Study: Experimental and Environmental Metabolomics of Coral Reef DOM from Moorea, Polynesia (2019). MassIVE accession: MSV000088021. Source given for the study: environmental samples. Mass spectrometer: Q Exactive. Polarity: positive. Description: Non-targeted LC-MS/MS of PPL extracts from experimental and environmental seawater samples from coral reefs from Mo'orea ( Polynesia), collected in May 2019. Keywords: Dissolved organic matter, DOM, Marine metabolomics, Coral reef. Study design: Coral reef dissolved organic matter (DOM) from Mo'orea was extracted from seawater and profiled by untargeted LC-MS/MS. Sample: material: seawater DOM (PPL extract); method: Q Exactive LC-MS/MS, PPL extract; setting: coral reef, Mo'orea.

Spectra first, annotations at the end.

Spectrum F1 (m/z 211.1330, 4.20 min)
79.0545=3
81.0701=6 "C6H9+"
93.0700=15 "C7H9+"
95.0492=5 "C6H7O+"
95.0856=8 "C7H11+"
97.0649=4 "C6H9O+"
99.0441=41 "C5H7O2+"
105.0336=5 "C7H5O+"
105.0699=7 "C8H9+"
107.0856=10 "C8H11+"
109.0649=32 "C7H9O+"
109.1012=4 "C8H13+"
111.0805=6 "C7H11O+"
119.0855=7 "C9H11+ loss of C3H8O3"
121.1013=4 "C9H13+ loss of C3H6O3"
123.0805=10 "C8H11O+ loss of C4H8O2"
125.0962=5 "C8H13O+ loss of C4H6O2"
127.0755=3
133.1013=19 "C10H13+ loss of C2H6O3"
135.0805=21 "C9H11O+ loss of C3H8O2"
135.1168=4
137.0963=5 "C9H13O+ loss of C3H6O2"
141.0911=8 "C8H13O2+ loss of C4H6O"
147.0805=3
147.1169=8 "C11H15+ loss of CH2O2 + H2O"
149.0599=8 "C9H9O2+ loss of C3H10O"
151.0758=4 "C9H11O2+ loss of C3H8O"
151.1119=10 "C10H15O+ loss of C2H4O2"
153.0911=100 "C9H13O2+ loss of C3H6O"
165.0911=5 "C10H13O2+ loss of C2H6O"
175.1119=13 "C12H15O+ loss of 2 H2O"
175.1480=5
193.0859=3
193.1224=21 "C12H17O2+ loss of H2O"
196.0917=3
211.1330=8 "C12H19O3+ precursor"
Spectrum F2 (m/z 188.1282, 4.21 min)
79.0545=9 "C6H7+"
81.0701=3
83.0494=1
83.0857=26 "C6H11+"
84.0446=1
86.0602=2
91.0544=1
93.0700=18 "C7H9+ loss of C2H9NO3"
97.0649=5 "C6H9O+ loss of C3H9NO2"
97.1013=14 "C7H13+ loss of C2H5NO3"
100.0757=1
100.1122=2
107.0856=39 "C8H11+ loss of CH7NO3"
109.0650=2
109.1014=3
110.0682=1
111.0441=1
111.0805=97 "C7H11O+ loss of C2H7NO2"
114.0914=3
114.1276=2
124.1122=9 "C8H14N+ loss of CH2O2 + H2O"
125.0962=100 "C8H13O+ loss of CH5NO2"
128.0706=2
129.0910=2
135.0806=18 "C9H11O+ loss of 2 H2O + NH3"
142.1228=11 "C8H16NO+ loss of CH2O2"
152.1070=8 "C9H14NO+ loss of 2 H2O"
153.0912=78 "C9H13O2+ loss of H2O + NH3"
161.0709=4
170.0605=2
170.1177=55 "C9H16NO2+ loss of H2O"
171.0652=1
171.1018=28 "C9H15O3+ loss of NH3"
188.1279=2 "C9H18NO3+ precursor"
Spectrum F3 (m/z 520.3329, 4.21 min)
87.0442=9 "C4H7O2+"
89.0598=100 "C4H9O2+"
107.0704=1
117.0910=1
131.0704=3 "C6H11O3+"
133.0860=69 "C6H13O3+"
175.0968=2 "C8H15O4+"
177.1123=18 "C8H17O4+"
221.1386=3 "C10H21O5+"
239.1490=1
283.1755=2
415.2541=1
459.2798=1
503.3065=11 "C22H47O12+ loss of NH3"
Spectrum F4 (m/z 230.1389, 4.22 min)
85.0649=3
93.0699=2
95.0493=1
97.0649=25 "C6H9O+"
99.0442=50 "C5H7O2+"
100.1122=8
105.0700=1
107.0857=5 "C8H11+"
109.0649=7 "C7H9O+"
121.1014=3
125.0959=1
130.1227=2
131.0858=1
135.0805=7 "C9H11O+ loss of C2H9NO3"
149.0963=17 "C10H13O+ loss of CH7NO3"
153.0912=21 "C9H13O2+ loss of C2H7NO2"
155.0704=25 "C8H11O3+ loss of C3H9NO"
159.1169=1
167.1070=6 "C10H15O2+ loss of CH5NO2"
170.1175=1
174.1689=1
177.0912=28 "C11H13O2+ loss of 2 H2O + NH3"
177.1262=2
195.1018=100 "C11H15O3+ loss of H2O + NH3"
211.9528=1
212.1639=4
213.1124=58 "C11H17O4+ loss of NH3"
230.1387=7 "C11H20NO4+ precursor"
Spectrum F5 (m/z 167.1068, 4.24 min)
79.0545=22 "C6H7+ loss of C4H8O2"
81.0338=2
81.0701=27 "C6H9+ loss of C4H6O2"
83.0493=2
83.0605=1
84.9599=7
85.0287=1
85.0649=75 "C5H9O+ loss of C5H6O"
91.0543=15 "C7H7+ loss of C3H8O2"
93.0700=19 "C7H9+ loss of C3H6O2"
95.0492=3
95.0856=15 "C7H11+ loss of C3H4O2"
97.0649=6 "C6H9O+ loss of C4H6O"
97.1013=12 "C7H13+ loss of C3H2O2"
99.0441=3
102.9705=2
105.0700=8 "C8H9+ loss of C2H6O2"
107.0494=2
107.0856=68 "C8H11+ loss of C2H4O2"
109.0649=100 "C7H9O+ loss of C3H6O"
111.0804=2
116.0620=1
119.0854=1
120.9807=1
121.0653=2
121.1012=30 "C9H13+ loss of CH2O2"
123.0805=38 "C8H11O+ loss of C2H4O"
125.0600=2
125.0710=3
125.0962=34 "C8H13O+ loss of C2H2O"
129.0697=2
131.0856=28 "C10H11+ loss of 2 H2O"
139.1119=5 "C9H15O+ loss of CO"
149.0599=1
149.0963=33 "C10H13O+ loss of H2O"
167.1067=46 "C10H15O2+ precursor"
Spectrum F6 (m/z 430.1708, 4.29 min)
89.0598=15 "C4H9O2+"
215.1073=19 "C14H15O2+"
227.1072=15 "C15H15O2+"
229.1223=17 "C15H17O2+"
231.1020=16 "C14H15O3+"
241.1223=16 "C16H17O2+"
243.1022=22
245.1174=16 "C15H17O3+"
257.1174=21 "C16H17O3+"
259.1326=17 "C16H19O3+"
261.1123=17 "C15H17O4+"
275.1278=20 "C16H19O4+"
285.1128=30 "C17H17O4+"
287.1281=17 "C17H19O4+"
289.1072=22 "C16H17O5+"
289.1436=15 "C17H21O4+"
303.1231=42 "C17H19O5+"
307.1180=16 "C16H19O6+"
313.1071=20 "C18H17O5+"
313.1439=25
317.1023=14 "C17H17O6+"
321.1338=26 "C17H21O6+"
331.1177=60 "C18H19O6+ loss of CH9NO4"
331.1545=39
335.1132=19 "C17H19O7+ loss of C2H9NO3"
349.1282=81 "C18H21O7+ loss of CH7NO3"
349.1653=30
359.1121=32 "C19H19O7+ loss of H9NO3"
359.1501=41
367.1393=44 "C18H23O8+ loss of CH5NO2"
377.1228=78 "C19H21O8+ loss of 2 H2O + NH3"
377.1609=51
394.1464=16
395.1335=100 "C19H23O9+ loss of H2O + NH3"
395.1731=37
413.1433=33 "C19H25O10+ loss of NH3"
Spectrum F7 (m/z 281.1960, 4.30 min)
83.0493=6 "C5H7O+"
85.0649=6 "C5H9O+"
89.0598=100 "C4H9O2+"
93.0701=6 "C7H9+"
95.0493=6 "C6H7O+"
95.0857=6 "C7H11+"
99.0442=10 "C5H7O2+"
101.0598=9 "C5H9O2+"
103.0755=41 "C5H11O2+"
107.0704=15 "C4H11O3+"
107.0858=8 "C8H11+"
109.0652=7 "C7H9O+"
117.0911=21 "C6H13O2+"
119.0856=6 "C9H11+"
123.0805=6 "C8H11O+"
133.1014=9 "C10H13+"
135.0807=7 "C9H11O+"
147.0820=7
147.1017=28 "C7H15O3+"
157.1019=7
161.0963=13
165.1126=6 "C7H17O4+"
175.0753=6
175.1113=10
177.0915=6
189.0906=7
203.1061=12
217.0857=7
217.1213=11
221.1146=8
235.1311=6
236.1280=9
245.1171=14
263.0939=6
263.1302=22
264.1238=11
Spectrum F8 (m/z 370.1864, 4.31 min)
87.0442=13 "C4H7O2+"
89.0599=42 "C4H9O2+"
99.0440=12 "C5H7O2+"
103.0391=15 "C4H7O3+"
115.0755=100 "C6H11O2+"
127.0753=9 "C7H11O2+"
133.0860=26 "C6H13O3+"
159.0809=9 "C11H11O+"
171.1168=9 "C13H15+"
173.0958=9 "C12H13O+"
201.0914=9 "C13H13O2+"
201.1283=9 "C14H17O+"
215.1079=11
217.1223=11 "C14H17O2+"
225.1276=9 "C16H17O+"
229.1229=19 "C15H17O2+"
243.1021=12 "C15H15O3+"
243.1387=17 "C16H19O2+"
245.1179=13 "C15H17O3+"
257.1173=12 "C16H17O3+"
261.1124=17 "C15H17O4+"
271.1337=27 "C17H19O3+ loss of CH9NO4"
275.1287=12 "C16H19O4+ loss of C2H9NO3"
289.1080=31 "C16H17O5+ loss of C2H11NO2"
289.1440=45 "C17H21O4+ loss of CH7NO3"
299.1287=20 "C18H19O4+ loss of H9NO3"
307.1182=29 "C16H19O6+ loss of C2H9NO"
307.1547=19 "C17H23O5+ loss of CH5NO2"
317.1028=27
317.1392=56 "C18H21O5+ loss of 2 H2O + NH3"
317.1757=13
335.1129=65
335.1500=79 "C18H23O6+ loss of H2O + NH3"
352.1381=11
353.1237=48
353.1614=44
Spectrum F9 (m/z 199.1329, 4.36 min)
79.0544=4 "C6H7+"
81.0701=6 "C6H9+"
83.0493=2
85.0288=2
85.0650=100 "C5H9O+"
91.0543=4
93.0700=6 "C7H9+"
95.0492=5 "C6H7O+"
95.0856=6 "C7H11+"
97.0649=3
97.1012=2
105.0700=2
107.0856=15 "C8H11+ loss of C3H8O3"
109.0649=32 "C7H9O+ loss of C4H10O2"
111.0806=3
113.0597=2
115.0755=8 "C6H11O2+ loss of C5H8O"
121.0649=2
121.1013=8 "C9H13+ loss of C2H6O3"
123.0806=11 "C8H11O+ loss of C3H8O2"
125.0962=31 "C8H13O+ loss of C3H6O2"
131.0856=7 "C10H11+ loss of CH8O3"
135.0805=3
139.0756=4 "C8H11O2+ loss of C3H8O"
139.1119=16 "C9H15O+ loss of C2H4O2"
141.0545=1
141.0911=2
143.0706=2
149.0963=11 "C10H13O+ loss of CH6O2"
153.0911=4
163.0754=2
163.1119=1
167.1068=21 "C10H15O2+ loss of CH4O"
181.0863=4
181.1221=3
199.1328=5 "C11H19O3+ precursor"
Spectrum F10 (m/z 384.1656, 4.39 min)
103.0391=15 "C4H7O3+"
157.1014=11 "C12H13+"
213.1276=12 "C15H17O+"
215.1075=14 "C14H15O2+"
217.1229=11 "C14H17O2+"
229.1228=16 "C15H17O2+"
239.1078=11 "C16H15O2+"
241.1222=12 "C16H17O2+"
243.1017=11 "C15H15O3+"
243.1383=13 "C16H19O2+"
257.1174=25 "C16H17O3+"
257.1534=12 "C17H21O2+"
259.1332=13 "C16H19O3+"
261.1125=16 "C15H17O4+"
271.1335=11 "C17H19O3+"
275.1280=23 "C16H19O4+"
285.1125=26 "C17H17O4+ loss of CH9NO4"
285.1484=23
287.1281=11 "C17H19O4+ loss of CH7NO4"
289.1074=11 "C16H17O5+ loss of C2H9NO3"
289.1436=10 "C17H21O4+ loss of CH5NO4"
303.1230=55 "C17H19O5+ loss of CH7NO3"
303.1595=22
307.1183=10 "C16H19O6+ loss of C2H7NO2"
313.1068=15 "C18H17O5+ loss of H9NO3"
313.1434=21
313.1808=12
321.1338=37 "C17H21O6+ loss of CH5NO2"
331.1178=51 "C18H19O6+ loss of 2 H2O + NH3"
331.1545=33
349.1284=100 "C18H21O7+ loss of H2O + NH3"
349.1655=44
366.1565=10
367.1393=71 "C18H23O8+ loss of NH3"
367.1768=15
384.1660=14 "C18H26NO8+ precursor"
Spectrum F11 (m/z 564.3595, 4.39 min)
87.0443=11 "C4H7O2+"
89.0599=100 "C4H9O2+"
107.0704=2
117.0911=2 "C6H13O2+"
131.0704=4 "C6H11O3+"
133.0860=66 "C6H13O3+"
175.0968=2 "C8H15O4+"
177.1124=18 "C8H17O4+"
221.1386=3 "C10H21O5+"
283.1755=2
503.3059=1 "C22H47O12+ loss of C2H7NO"
547.3334=7 "C24H51O13+ loss of NH3"
Spectrum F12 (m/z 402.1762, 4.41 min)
161.0963=16 "C11H13O+"
187.1128=13 "C13H15O+"
203.1067=14 "C13H15O2+"
215.1080=15
219.1019=15 "C13H15O3+"
229.1230=21 "C15H17O2+"
233.1174=17 "C14H17O3+"
243.1025=15 "C15H15O3+"
247.0969=14
257.1174=23 "C16H17O3+"
259.1329=21 "C16H19O3+"
261.1125=18 "C15H17O4+"
275.1284=36 "C16H19O4+"
279.1232=15 "C15H19O5+"
285.1126=21 "C17H17O4+"
289.1079=18 "C16H17O5+"
293.1026=15 "C15H17O6+"
293.1389=21 "C16H21O5+"
303.1234=57 "C17H19O5+ loss of CH9NO4"
303.1599=20
307.1181=23 "C16H19O6+ loss of C2H9NO3"
321.0968=25 "C16H17O7+ loss of C2H11NO2"
321.1337=65 "C17H21O6+ loss of CH7NO3"
321.1700=15
325.1288=15 "C16H21O7+ loss of C2H7NO2"
331.1176=32 "C18H19O6+ loss of H9NO3"
331.1547=25
339.1071=17 "C16H19O8+ loss of C2H9NO"
339.1443=37 "C17H23O7+ loss of CH5NO2"
349.0917=14
349.1285=86 "C18H21O7+ loss of 2 H2O + NH3"
349.1656=31
367.1012=29
367.1393=100 "C18H23O8+ loss of H2O + NH3"
367.1762=16
385.1499=35 "C18H25O9+ loss of NH3"
Spectrum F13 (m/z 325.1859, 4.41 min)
75.0444=20 "C3H7O2+"
81.0701=47 "C6H9+"
87.0442=31 "C4H7O2+"
89.0598=96 "C4H9O2+"
97.0648=16 "C6H9O+"
99.0806=92 "C6H11O+"
103.0391=29 "C4H7O3+"
109.0650=11 "C7H9O+"
113.0598=17 "C6H9O2+"
115.0755=22 "C6H11O2+"
133.0860=100 "C6H13O3+"
143.1068=44 "C8H15O2+"
145.1017=11 "C11H13+"
151.0760=12 "C9H11O2+"
151.0969=23 "C6H15O4+"
157.0863=24 "C8H13O3+"
173.0959=11 "C12H13O+"
173.1177=15 "C9H17O3+"
187.1121=10
191.1069=13 "C12H15O2+"
201.0913=11
215.1070=13
219.1027=11
233.1155=10
243.1375=11
247.0944=10
261.1111=15
279.1250=10
289.1092=11
289.1451=16
307.1199=19
307.1595=13
307.1722=16
308.1156=16
308.1515=22
325.1812=22
Spectrum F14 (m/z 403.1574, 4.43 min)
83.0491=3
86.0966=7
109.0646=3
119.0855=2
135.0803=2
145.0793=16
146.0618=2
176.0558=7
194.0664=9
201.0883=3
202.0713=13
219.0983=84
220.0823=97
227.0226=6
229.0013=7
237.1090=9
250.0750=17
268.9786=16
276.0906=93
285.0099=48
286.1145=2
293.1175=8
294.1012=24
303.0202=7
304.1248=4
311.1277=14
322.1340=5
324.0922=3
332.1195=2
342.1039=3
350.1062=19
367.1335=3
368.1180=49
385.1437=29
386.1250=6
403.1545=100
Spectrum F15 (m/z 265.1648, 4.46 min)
85.0286=7 "C4H5O2+"
85.0650=2
91.0391=5 "C3H7O3+"
93.0701=3
97.0651=2
99.0442=5 "C5H7O2+"
99.0806=2
107.0857=2
109.0650=4 "C7H9O+"
113.0598=38 "C6H9O2+"
115.0756=3
117.0911=23 "C6H13O2+"
119.0860=3
131.0704=100 "C6H11O3+"
133.1014=3
135.0804=3
145.1010=4
147.0807=2
149.0965=3
151.0757=3
159.0813=3
159.1170=4
161.0963=2
175.1335=3
187.1119=4
189.0913=6
189.1123=7 "C9H17O4+ loss of C3H8O2"
201.1274=3
205.0845=3
205.1224=5
219.1013=4
219.1378=3
229.1226=4
247.0957=2
247.1345=5
248.1266=3
Spectrum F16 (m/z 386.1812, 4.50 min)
87.0442=14 "C4H7O2+"
89.0599=25 "C4H9O2+"
99.0443=13 "C5H7O2+"
103.0392=19 "C4H7O3+"
127.0755=19 "C7H11O2+"
133.0861=27 "C6H13O3+"
157.0862=16 "C8H13O3+"
189.0914=12 "C12H13O2+"
199.1121=14 "C14H15O+"
203.1069=13 "C13H15O2+"
215.1070=13
217.1229=15 "C14H17O2+"
231.1016=12
241.1228=15 "C16H17O2+"
243.1381=13 "C16H19O2+"
245.1178=19 "C15H17O3+"
259.1330=25 "C16H19O3+"
269.1174=14 "C17H17O3+"
273.1127=14 "C16H17O4+"
277.1435=18 "C16H21O4+"
287.1280=43 "C17H19O4+ loss of CH9NO4"
291.1231=18 "C16H19O5+ loss of C2H9NO3"
305.1021=23 "C16H17O6+ loss of C2H11NO2"
305.1388=51 "C17H21O5+ loss of CH7NO3"
309.1336=15 "C16H21O6+ loss of C2H7NO2"
315.1230=30 "C18H19O5+ loss of H9NO3"
315.1598=14
323.1129=20 "C16H19O7+ loss of C2H9NO"
323.1496=32 "C17H23O6+ loss of CH5NO2"
333.0968=17
333.1336=67 "C18H21O6+ loss of 2 H2O + NH3"
333.1707=24
351.1071=34
351.1443=100 "C18H23O7+ loss of H2O + NH3"
369.1173=24
369.1549=47 "C18H25O8+ loss of NH3"
Spectrum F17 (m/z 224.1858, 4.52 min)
91.0755=9 "C4H11O2+"
97.0650=1
99.0805=4 "C6H11O+"
101.0962=2
105.0700=1
109.0648=1
115.0754=5 "C6H11O2+"
117.0911=100 "C6H13O2+"
122.0602=2
123.0806=1
131.1068=49 "C7H15O2+ loss of C3H11NO2"
149.1174=4
151.0753=2
164.0706=2
165.0549=1
175.1331=18 "C9H19O3+ loss of CH7NO"
178.0866=2
178.1232=1
189.1482=2
192.1390=2
206.0791=2
206.1158=2
207.1593=52 "C10H23O4+ loss of NH3"
Spectrum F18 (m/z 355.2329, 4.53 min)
79.0546=3
81.0701=27 "C6H9+"
83.0858=4 "C6H11+"
87.0442=25 "C4H7O2+"
89.0598=100 "C4H9O2+"
95.0492=2
99.0806=69 "C6H11O+"
107.0704=10 "C4H11O3+"
107.0853=3
133.0861=88 "C6H13O3+"
143.1069=19 "C8H15O2+"
145.1015=2
151.0968=12 "C6H15O4+"
157.1009=2
187.1331=20 "C10H19O3+"
189.0909=2
203.1066=3
205.1443=4
217.1221=2
231.1019=3
231.1589=7
245.1178=2
249.1700=6 "C12H25O5+"
273.1483=3
291.1244=3
292.1218=3
301.1450=2
319.1191=3
319.1559=3
320.1162=7
320.1553=3
337.1309=4
337.2223=6 "C16H33O7+ loss of H2O"
338.1268=4
338.1647=4
355.2355=19 "C16H35O8+ precursor"

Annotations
F1 (211.1330): Ion formula C12H19O3+; adduct and structure open.
F2 (188.1282): Ion formula C9H18NO3+; adduct and structure open. (p = 1.00)
F3 (520.3329): Level 2: undecaethylene glycol | C22H46O12 | [M+NH4]+ | OCCOCCOCCOCCOCCOCCOCCOCCOCCOCCOCCO
F4 (230.1389): Ion formula C11H20NO4+; adduct and structure open. Likely class: Lactones.
F5 (167.1068): Ion formula C10H15O2+; adduct and structure open.
F6 (430.1708): Likely formula C19H24O10 ([M+NH4]+, ion C19H28NO10+).
F7 (281.1960): Likely formula C13H28O6 ([M+H]+, ion C13H29O6+). Likely class: Organooxygen compounds. (p = 0.96)
F8 (370.1864): Likely formula C18H24O7 ([M+NH4]+, ion C18H28NO7+).
F9 (199.1329): Likely formula C11H18O3 ([M+H]+, ion C11H19O3+).
F10 (384.1656): Ion formula C18H26NO8+; adduct and structure open. (p = 1.00)
F11 (564.3595): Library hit: dodecaethylene glycol; C24H50O13; [M+NH4]+; OCCOCCOCCOCCOCCOCCOCCOCCOCCOCCOCCOCCO.
F12 (402.1762): Likely formula C18H24O9 ([M+NH4]+, ion C18H28NO9+). (p = 0.97)
F13 (325.1859): Likely formula C14H28O8 ([M+H]+, ion C14H29O8+).
F14 (403.1574): No confident match or formula.
F15 (265.1648): Likely formula C12H24O6 ([M+H]+, ion C12H25O6+).
F16 (386.1812): Likely formula C18H24O8 ([M+NH4]+, ion C18H28NO8+). (p = 0.97)
F17 (224.1858): Likely formula C10H22O4 ([M+NH4]+, ion C10H26NO4+). (p = 0.96).
Structure candidates for C10H22O4 [M+NH4]+, most likely first: COCC(C)OCC(C)OCC(C)O: 0.08; 3-[3-(3-methoxypropoxy)propoxy]propan-1-ol, COCCCOCCCOCCCO: 0.07; 1-[1-(2-methoxypropoxy)propan-2-yloxy]propan-2-ol, COC(C)COCC(C)OCC(C)O: 0.07; 1-[2-(2-methoxypropoxy)propoxy]propan-2-ol, COC(C)COC(C)COCC(C)O: 0.03; other: 0.75
F18 (355.2329): Likely formula C16H34O8 ([M+H]+, ion C16H35O8+).
